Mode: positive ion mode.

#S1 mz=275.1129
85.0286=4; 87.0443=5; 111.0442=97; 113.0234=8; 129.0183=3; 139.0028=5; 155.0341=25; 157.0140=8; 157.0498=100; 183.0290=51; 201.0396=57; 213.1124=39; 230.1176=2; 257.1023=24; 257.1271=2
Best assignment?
Ion formula C12H19O7+; adduct and structure open. Elutes at 286 s.
Peak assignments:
257.1023 = C12H17O6+
213.1124 = C11H17O4+
201.0396 = C8H9O6+
157.0498 = C7H9O4+
157.0140 = C6H5O5+
155.0341 = C7H7O4+
113.0234 = C5H5O3+
111.0442 = C6H7O2+
87.0443 = C4H7O2+
85.0286 = C4H5O2+

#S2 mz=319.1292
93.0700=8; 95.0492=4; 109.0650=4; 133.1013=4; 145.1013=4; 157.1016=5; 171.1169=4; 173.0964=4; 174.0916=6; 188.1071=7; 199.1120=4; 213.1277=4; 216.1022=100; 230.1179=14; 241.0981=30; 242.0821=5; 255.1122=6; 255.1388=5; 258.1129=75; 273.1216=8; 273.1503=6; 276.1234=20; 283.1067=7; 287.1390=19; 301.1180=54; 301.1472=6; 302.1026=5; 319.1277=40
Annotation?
Ion formula C16H19N2O5+; adduct and structure open. Elutes at 315 s.
Peak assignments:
319.1277 = precursor
302.1026 = C16H16NO5+
301.1180 = C16H17N2O4+
276.1234 = C15H18NO4+
258.1129 = C15H16NO3+
255.1122 = C15H15N2O2+
242.0821 = C14H12NO3+
241.0981 = C14H13N2O2+
230.1179 = C14H16NO2+
216.1022 = C13H14NO2+
188.1071 = C12H14NO+
174.0916 = C11H12NO+
157.1016 = C12H13+
145.1013 = C11H13+
93.0700 = C7H9+

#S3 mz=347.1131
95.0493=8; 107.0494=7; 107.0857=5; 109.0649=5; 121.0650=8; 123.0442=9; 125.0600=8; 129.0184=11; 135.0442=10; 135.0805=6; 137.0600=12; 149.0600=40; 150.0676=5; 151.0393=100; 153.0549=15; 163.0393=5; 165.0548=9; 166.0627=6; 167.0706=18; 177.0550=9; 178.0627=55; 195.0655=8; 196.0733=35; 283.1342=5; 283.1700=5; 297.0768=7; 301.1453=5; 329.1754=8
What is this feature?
Likely formula C18H18O7 ([M+H]+, ion C18H19O7+). Elutes at 356 s.
Peak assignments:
297.0768 = C17H13O5+
196.0733 = C10H12O4+•
195.0655 = C10H11O4+
178.0627 = C10H10O3+•
177.0550 = C10H9O3+
167.0706 = C9H11O3+
165.0548 = C9H9O3+
163.0393 = C9H7O3+
153.0549 = C8H9O3+
151.0393 = C8H7O3+
149.0600 = C9H9O2+
137.0600 = C8H9O2+
135.0805 = C9H11O+
135.0442 = C8H7O2+
129.0184 = C5H5O4+
125.0600 = C7H9O2+
123.0442 = C7H7O2+
121.0650 = C8H9O+
109.0649 = C7H9O+
107.0857 = C8H11+
107.0494 = C7H7O+
95.0493 = C6H7O+
Possible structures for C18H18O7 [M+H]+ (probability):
COc1cc(C(=O)C(CO)Oc2ccc(C=O)cc2OC)ccc1O (in silico), p=16%
other, p=84%

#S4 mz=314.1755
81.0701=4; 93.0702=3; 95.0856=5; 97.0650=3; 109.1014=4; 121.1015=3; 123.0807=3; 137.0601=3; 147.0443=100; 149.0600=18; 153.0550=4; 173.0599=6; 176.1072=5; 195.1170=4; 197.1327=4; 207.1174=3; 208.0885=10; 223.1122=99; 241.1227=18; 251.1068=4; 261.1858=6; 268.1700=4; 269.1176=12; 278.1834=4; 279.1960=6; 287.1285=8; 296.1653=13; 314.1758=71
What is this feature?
Ion formula C19H24NO3+; adduct and structure open. Elutes at 542 s.
Peak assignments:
314.1758 = precursor
296.1653 = C19H22NO2+
269.1176 = C17H17O3+
251.1068 = C17H15O2+
241.1227 = C16H17O2+
223.1122 = C16H15O+
176.1072 = C11H14NO+
173.0599 = C11H9O2+
149.0600 = C9H9O2+
147.0443 = C9H7O2+
95.0856 = C7H11+

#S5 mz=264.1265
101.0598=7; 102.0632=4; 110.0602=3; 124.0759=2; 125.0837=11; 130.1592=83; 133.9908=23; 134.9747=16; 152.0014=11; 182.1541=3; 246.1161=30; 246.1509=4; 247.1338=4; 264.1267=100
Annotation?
Likely formula C11H21NO4S ([M+H]+, ion C11H22NO4S+). Elutes at 425 s.
Peak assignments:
264.1267 = precursor
246.1161 = C11H20NO3S+
152.0014 = C3H6NO4S+
134.9747 = C3H3O4S+
133.9908 = C3H4NO3S+
130.1592 = C8H20N+
101.0598 = C5H9O2+
Possible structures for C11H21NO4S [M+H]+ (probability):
CCCCCCCCNC(=O)C=CS(=O)(=O)O (in silico), p=11%
other, p=89%

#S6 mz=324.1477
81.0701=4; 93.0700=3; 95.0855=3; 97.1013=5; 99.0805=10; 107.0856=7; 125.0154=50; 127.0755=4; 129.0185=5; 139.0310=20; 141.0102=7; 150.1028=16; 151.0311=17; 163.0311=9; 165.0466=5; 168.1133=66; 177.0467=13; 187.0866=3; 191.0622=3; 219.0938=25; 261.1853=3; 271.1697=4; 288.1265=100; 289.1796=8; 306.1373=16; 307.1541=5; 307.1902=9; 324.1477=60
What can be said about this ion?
Likely formula C16H22ClN3O2 ([M+H]+, ion C16H23ClN3O2+). Likely class: Benzene and substituted derivatives. Elutes at 537 s.
Peak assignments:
324.1477 = precursor
306.1373 = C16H21ClN3O+
288.1265 = C16H19ClN3+
219.0938 = C14H16Cl+
177.0467 = C11H10Cl+
168.1133 = C8H14N3O+
165.0466 = C10H10Cl+
163.0311 = C10H8Cl+
151.0311 = C9H8Cl+
150.1028 = C8H12N3+
141.0102 = C7H6ClO+
139.0310 = C8H8Cl+
127.0755 = C7H11O2+
125.0154 = C7H6Cl+
107.0856 = C8H11+
99.0805 = C6H11O+
97.1013 = C7H13+
Possible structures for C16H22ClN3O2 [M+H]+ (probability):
CC(C)(CO)C(O)(CCc1ccc(Cl)cc1)Cn1cncn1, p=30%
CC(C)(C)C(O)(CC(O)c1ccc(Cl)cc1)Cn1cncn1, p=17%
other, p=53%

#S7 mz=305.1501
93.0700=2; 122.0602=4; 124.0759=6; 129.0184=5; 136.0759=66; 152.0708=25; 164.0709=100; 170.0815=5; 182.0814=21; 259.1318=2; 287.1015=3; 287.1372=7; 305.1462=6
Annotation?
Ion formula C16H21N2O4+; adduct and structure open. Likely class: Pyridines and derivatives. Elutes at 297 s.
Peak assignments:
182.0814 = C9H12NO3+
170.0815 = C8H12NO3+
164.0709 = C9H10NO2+
152.0708 = C8H10NO2+
136.0759 = C8H10NO+
129.0184 = C5H5O4+
124.0759 = C7H10NO+

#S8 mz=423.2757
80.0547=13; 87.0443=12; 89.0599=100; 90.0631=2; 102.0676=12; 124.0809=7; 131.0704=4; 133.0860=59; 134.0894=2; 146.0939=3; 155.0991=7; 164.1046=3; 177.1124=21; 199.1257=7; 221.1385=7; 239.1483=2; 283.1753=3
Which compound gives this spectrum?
Unknown. Elutes at 312 s.

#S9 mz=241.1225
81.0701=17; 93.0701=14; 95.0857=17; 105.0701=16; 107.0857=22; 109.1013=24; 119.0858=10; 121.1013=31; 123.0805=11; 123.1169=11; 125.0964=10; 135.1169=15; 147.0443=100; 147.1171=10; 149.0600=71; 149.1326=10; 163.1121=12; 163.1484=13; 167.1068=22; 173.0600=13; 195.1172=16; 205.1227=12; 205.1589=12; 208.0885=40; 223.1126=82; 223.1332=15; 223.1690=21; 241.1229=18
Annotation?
Ion formula C16H17O2+; adduct and structure open. Elutes at 510 s.
Peak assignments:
241.1229 = precursor
223.1126 = C16H15O+
208.0885 = C15H12O+•
195.1172 = C15H15+
173.0600 = C11H9O2+
149.0600 = C9H9O2+
147.0443 = C9H7O2+
125.0964 = C8H13O+
123.0805 = C8H11O+
121.1013 = C9H13+
119.0858 = C9H11+
109.1013 = C8H13+
107.0857 = C8H11+
105.0701 = C8H9+
95.0857 = C7H11+
93.0701 = C7H9+
81.0701 = C6H9+

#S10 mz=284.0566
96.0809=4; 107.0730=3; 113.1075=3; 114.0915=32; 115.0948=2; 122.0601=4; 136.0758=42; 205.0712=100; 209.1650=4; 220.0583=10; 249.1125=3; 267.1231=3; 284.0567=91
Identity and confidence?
Likely formula C10H12F3NO3S ([M+H]+, ion C10H13F3NO3S+). Likely class: Pyridines and derivatives. Elutes at 290 s.
Peak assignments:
284.0567 = precursor
220.0583 = C9H9F3NO2+
205.0712 = C9H10F3NO+•
136.0758 = C8H10NO+
114.0915 = C6H12NO+
Possible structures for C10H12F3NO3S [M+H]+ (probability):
Cc1c(OCC(F)(F)F)ccnc1CS(C)(=O)=O, p=18%
other, p=82%

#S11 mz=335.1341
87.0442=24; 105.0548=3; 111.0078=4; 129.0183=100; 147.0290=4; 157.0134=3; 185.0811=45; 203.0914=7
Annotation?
Ion formula C14H23O9+; adduct and structure open. Likely class: Carboxylic acids and derivatives. Elutes at 342 s.
Peak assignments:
203.0914 = C9H15O5+
185.0811 = C9H13O4+
147.0290 = C5H7O5+
129.0183 = C5H5O4+
87.0442 = C4H7O2+

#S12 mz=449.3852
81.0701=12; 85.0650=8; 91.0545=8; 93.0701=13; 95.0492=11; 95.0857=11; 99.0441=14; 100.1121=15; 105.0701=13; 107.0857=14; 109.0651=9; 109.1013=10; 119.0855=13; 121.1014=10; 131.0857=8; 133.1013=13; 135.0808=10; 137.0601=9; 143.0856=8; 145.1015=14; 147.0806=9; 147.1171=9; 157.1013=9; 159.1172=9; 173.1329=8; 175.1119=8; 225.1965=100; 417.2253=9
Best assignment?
Ion formula C26H49N4O2+; adduct and structure open. Elutes at 523 s.
Peak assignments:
225.1965 = C13H25N2O+
175.1119 = C12H15O+
173.1329 = C13H17+
159.1172 = C12H15+
157.1013 = C12H13+
147.1171 = C11H15+
147.0806 = C10H11O+
145.1015 = C11H13+
143.0856 = C11H11+
137.0601 = C8H9O2+
135.0808 = C9H11O+
133.1013 = C10H13+
131.0857 = C10H11+
121.1014 = C9H13+
119.0855 = C9H11+
109.1013 = C8H13+
109.0651 = C7H9O+
107.0857 = C8H11+
105.0701 = C8H9+
100.1121 = C6H14N+
99.0441 = C5H7O2+
95.0857 = C7H11+
95.0492 = C6H7O+
93.0701 = C7H9+
91.0545 = C7H7+
85.0650 = C5H9O+
81.0701 = C6H9+

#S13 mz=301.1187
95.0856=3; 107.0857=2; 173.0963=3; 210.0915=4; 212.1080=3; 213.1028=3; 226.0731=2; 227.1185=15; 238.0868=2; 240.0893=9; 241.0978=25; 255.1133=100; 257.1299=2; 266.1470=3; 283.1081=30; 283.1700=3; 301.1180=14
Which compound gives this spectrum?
Likely formula C16H16N2O4 ([M+H]+, ion C16H17N2O4+). Elutes at 364 s.
Peak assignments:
301.1180 = precursor
283.1081 = C16H15N2O3+
255.1133 = C15H15N2O2+
241.0978 = C14H13N2O2+
227.1185 = C14H15N2O+
Possible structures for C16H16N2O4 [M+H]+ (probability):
C=CC1=C(C)C(=CC2=C(C)C(=CCC(=O)O)C(=O)N2)NC1=O (in silico), p=5%
C=CC1=C(C)C(=O)NC1=CC1=C(C)C(=CCC(=O)O)C(=O)N1 (in silico), p=5%
other, p=90%

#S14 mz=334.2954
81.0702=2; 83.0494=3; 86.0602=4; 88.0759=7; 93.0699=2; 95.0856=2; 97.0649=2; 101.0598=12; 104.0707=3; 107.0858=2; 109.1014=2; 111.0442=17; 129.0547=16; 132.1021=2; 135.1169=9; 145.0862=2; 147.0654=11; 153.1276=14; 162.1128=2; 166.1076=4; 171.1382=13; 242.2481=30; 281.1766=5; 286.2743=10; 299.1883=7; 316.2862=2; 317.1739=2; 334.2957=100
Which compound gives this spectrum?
Tentative composition C18H40NO4+. Elutes at 521 s.
Peak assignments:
334.2957 = precursor
286.2743 = C17H36NO2+
242.2481 = C15H32NO+
171.1382 = C10H19O2+
166.1076 = C6H16NO4+
162.1128 = C7H16NO3+
153.1276 = C10H17O+
147.0654 = C6H11O4+
145.0862 = C7H13O3+
135.1169 = C10H15+
132.1021 = C6H14NO2+
129.0547 = C6H9O3+
111.0442 = C6H7O2+
109.1014 = C8H13+
107.0858 = C8H11+
104.0707 = C4H10NO2+
101.0598 = C5H9O2+
97.0649 = C6H9O+
95.0856 = C7H11+
93.0699 = C7H9+
88.0759 = C4H10NO+
86.0602 = C4H8NO+
83.0494 = C5H7O+
81.0702 = C6H9+

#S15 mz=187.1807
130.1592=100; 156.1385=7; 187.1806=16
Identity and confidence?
Likely formula C10H22N2O ([M+H]+, ion C10H23N2O+). Elutes at 488 s.
Peak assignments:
187.1806 = precursor
156.1385 = C9H18NO+
130.1592 = C8H20N+
Possible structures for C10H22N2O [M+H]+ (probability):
1,1-dibutyl-3-methylurea, CCCCN(CCCC)C(=O)NC, p=31%
other, p=69%

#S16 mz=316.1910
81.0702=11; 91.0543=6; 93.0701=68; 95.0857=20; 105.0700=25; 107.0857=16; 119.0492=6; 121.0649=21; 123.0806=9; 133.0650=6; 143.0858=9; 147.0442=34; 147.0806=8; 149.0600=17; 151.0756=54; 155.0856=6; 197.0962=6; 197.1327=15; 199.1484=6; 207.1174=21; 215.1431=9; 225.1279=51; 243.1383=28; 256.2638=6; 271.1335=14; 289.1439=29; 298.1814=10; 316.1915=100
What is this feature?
Likely formula C19H25NO3 ([M+H]+, ion C19H26NO3+). Elutes at 523 s.
Peak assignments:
316.1915 = precursor
298.1814 = C19H24NO2+
271.1335 = C17H19O3+
243.1383 = C16H19O2+
225.1279 = C16H17O+
215.1431 = C15H19O+
207.1174 = C16H15+
199.1484 = C15H19+
197.1327 = C15H17+
197.0962 = C14H13O+
155.0856 = C12H11+
151.0756 = C9H11O2+
149.0600 = C9H9O2+
147.0806 = C10H11O+
147.0442 = C9H7O2+
143.0858 = C11H11+
133.0650 = C9H9O+
123.0806 = C8H11O+
121.0649 = C8H9O+
119.0492 = C8H7O+
107.0857 = C8H11+
105.0700 = C8H9+
95.0857 = C7H11+
93.0701 = C7H9+
91.0543 = C7H7+
81.0702 = C6H9+

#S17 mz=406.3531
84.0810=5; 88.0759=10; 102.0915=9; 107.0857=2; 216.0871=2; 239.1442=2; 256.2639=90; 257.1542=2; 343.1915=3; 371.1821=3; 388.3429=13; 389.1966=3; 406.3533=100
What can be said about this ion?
Ion formula C22H48NO5+; adduct and structure open. Elutes at 530 s.
Peak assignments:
406.3533 = precursor
388.3429 = C22H46NO4+
256.2639 = C16H34NO+
102.0915 = C5H12NO+
88.0759 = C4H10NO+
84.0810 = C5H10N+

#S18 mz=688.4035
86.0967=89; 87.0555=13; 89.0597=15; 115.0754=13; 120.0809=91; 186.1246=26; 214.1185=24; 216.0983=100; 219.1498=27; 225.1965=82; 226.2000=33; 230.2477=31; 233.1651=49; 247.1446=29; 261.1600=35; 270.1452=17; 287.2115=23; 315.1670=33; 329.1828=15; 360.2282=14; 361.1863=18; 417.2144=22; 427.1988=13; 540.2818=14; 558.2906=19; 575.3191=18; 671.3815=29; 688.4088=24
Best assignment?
Likely formula C34H53N7O8 ([M+H]+, ion C34H54N7O8+). Likely class: Carboxylic acids and derivatives. Elutes at 515 s.
Peak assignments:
688.4088 = precursor
575.3191 = C28H43N6O7+
540.2818 = C28H38N5O6+
427.1988 = C22H27N4O5+
417.2144 = C21H29N4O5+
360.2282 = C20H30N3O3+
329.1828 = C14H25N4O5+
315.1670 = C13H23N4O5+
287.2115 = C18H27N2O+
270.1452 = C12H20N3O4+
261.1600 = C15H21N2O2+
247.1446 = C14H19N2O2+
233.1651 = C14H21N2O+
230.2477 = C14H32NO+
225.1965 = C13H25N2O+
219.1498 = C13H19N2O+
216.0983 = C8H14N3O4+
214.1185 = C9H16N3O3+
186.1246 = C8H16N3O2+
120.0809 = C8H10N+
115.0754 = C6H11O2+
87.0555 = C3H7N2O+
86.0967 = C5H12N+

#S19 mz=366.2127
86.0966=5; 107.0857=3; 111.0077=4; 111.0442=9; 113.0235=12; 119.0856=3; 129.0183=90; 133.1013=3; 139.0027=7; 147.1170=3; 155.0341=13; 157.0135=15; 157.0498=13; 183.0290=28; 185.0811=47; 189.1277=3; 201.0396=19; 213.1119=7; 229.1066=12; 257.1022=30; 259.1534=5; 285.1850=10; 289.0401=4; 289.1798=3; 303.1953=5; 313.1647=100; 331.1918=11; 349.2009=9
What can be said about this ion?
Likely formula C16H28O8 ([M+NH4]+, ion C16H32NO8+). Likely class: Carboxylic acids and derivatives. Elutes at 529 s.
Peak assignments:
313.1647 = C16H25O6+
201.0396 = C8H9O6+
185.0811 = C9H13O4+
183.0290 = C8H7O5+
157.0498 = C7H9O4+
157.0135 = C6H5O5+
155.0341 = C7H7O4+
129.0183 = C5H5O4+
113.0235 = C5H5O3+
111.0442 = C6H7O2+

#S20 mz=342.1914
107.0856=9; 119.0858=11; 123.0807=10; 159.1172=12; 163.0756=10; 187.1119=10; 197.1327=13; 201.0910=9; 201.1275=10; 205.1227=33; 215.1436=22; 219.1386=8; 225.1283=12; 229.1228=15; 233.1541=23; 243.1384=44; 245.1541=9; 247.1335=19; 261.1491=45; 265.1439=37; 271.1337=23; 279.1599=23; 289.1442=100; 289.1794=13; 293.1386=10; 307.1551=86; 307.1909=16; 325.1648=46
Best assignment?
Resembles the [M+NH4]+ spectrum of a known compound (C=C1C(=O)OC2C1CCC(C)C1(CCC(=O)O1)C2(C)O, m/z 298.1649); the precursor differs by +C2H4O. So [M+NH4]+ of C17H24O6. The scaffold is a hypothesis. Elutes at 411 s.
Peak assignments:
325.1648 = C17H25O6+
307.1551 = C17H23O5+
289.1442 = C17H21O4+
279.1599 = C16H23O4+
271.1337 = C17H19O3+
265.1439 = C15H21O4+
261.1491 = C16H21O3+
247.1335 = C15H19O3+
245.1541 = C16H21O2+
243.1384 = C16H19O2+
233.1541 = C15H21O2+
229.1228 = C15H17O2+
225.1283 = C16H17O+
219.1386 = C14H19O2+
215.1436 = C15H19O+
205.1227 = C13H17O2+
201.1275 = C14H17O+
187.1119 = C13H15O+
159.1172 = C12H15+
119.0858 = C9H11+

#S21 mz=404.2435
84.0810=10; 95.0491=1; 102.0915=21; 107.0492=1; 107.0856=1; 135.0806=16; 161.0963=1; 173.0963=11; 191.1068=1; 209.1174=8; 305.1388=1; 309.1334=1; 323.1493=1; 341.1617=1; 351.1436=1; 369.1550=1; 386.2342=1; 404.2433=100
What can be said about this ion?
Likely formula C23H33NO5 ([M+H]+, ion C23H34NO5+). Likely class: Benzene and substituted derivatives. Elutes at 342 s.
Peak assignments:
404.2433 = precursor
209.1174 = C12H17O3+
173.0963 = C12H13O+
135.0806 = C9H11O+
107.0492 = C7H7O+
102.0915 = C5H12NO+
84.0810 = C5H10N+
Possible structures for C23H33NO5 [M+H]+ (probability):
CN(C)CC(O)COc1ccc(C(C)(C)c2ccc(OCC(O)CO)cc2)cc1 (in silico), p=10%
CCNCC(O)COc1ccc(C(C)(C)c2ccc(OCC(O)CO)cc2)cc1 (in silico), p=9%
other, p=81%

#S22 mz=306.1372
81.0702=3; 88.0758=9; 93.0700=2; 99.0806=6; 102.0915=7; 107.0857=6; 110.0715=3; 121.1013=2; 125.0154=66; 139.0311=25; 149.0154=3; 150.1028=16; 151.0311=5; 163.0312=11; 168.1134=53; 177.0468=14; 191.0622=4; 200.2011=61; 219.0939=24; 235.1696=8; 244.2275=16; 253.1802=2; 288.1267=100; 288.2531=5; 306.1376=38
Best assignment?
Likely formula C16H20ClN3O ([M+H]+, ion C16H21ClN3O+). Elutes at 350 s.
Peak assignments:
306.1376 = precursor
288.1267 = C16H19ClN3+
219.0939 = C14H16Cl+
177.0468 = C11H10Cl+
168.1134 = C8H14N3O+
163.0312 = C10H8Cl+
151.0311 = C9H8Cl+
150.1028 = C8H12N3+
139.0311 = C8H8Cl+
125.0154 = C7H6Cl+
107.0857 = C8H11+
102.0915 = C5H12NO+
99.0806 = C6H11O+
88.0758 = C4H10NO+

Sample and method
Source given for the study: environmental samples
Mass spectrometer: Q Exactive
Study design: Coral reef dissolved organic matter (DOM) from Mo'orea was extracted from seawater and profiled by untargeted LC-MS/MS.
Material: seawater DOM (PPL extract)
Method: Q Exactive LC-MS/MS, PPL extract
Setting: coral reef, Mo'orea
Project: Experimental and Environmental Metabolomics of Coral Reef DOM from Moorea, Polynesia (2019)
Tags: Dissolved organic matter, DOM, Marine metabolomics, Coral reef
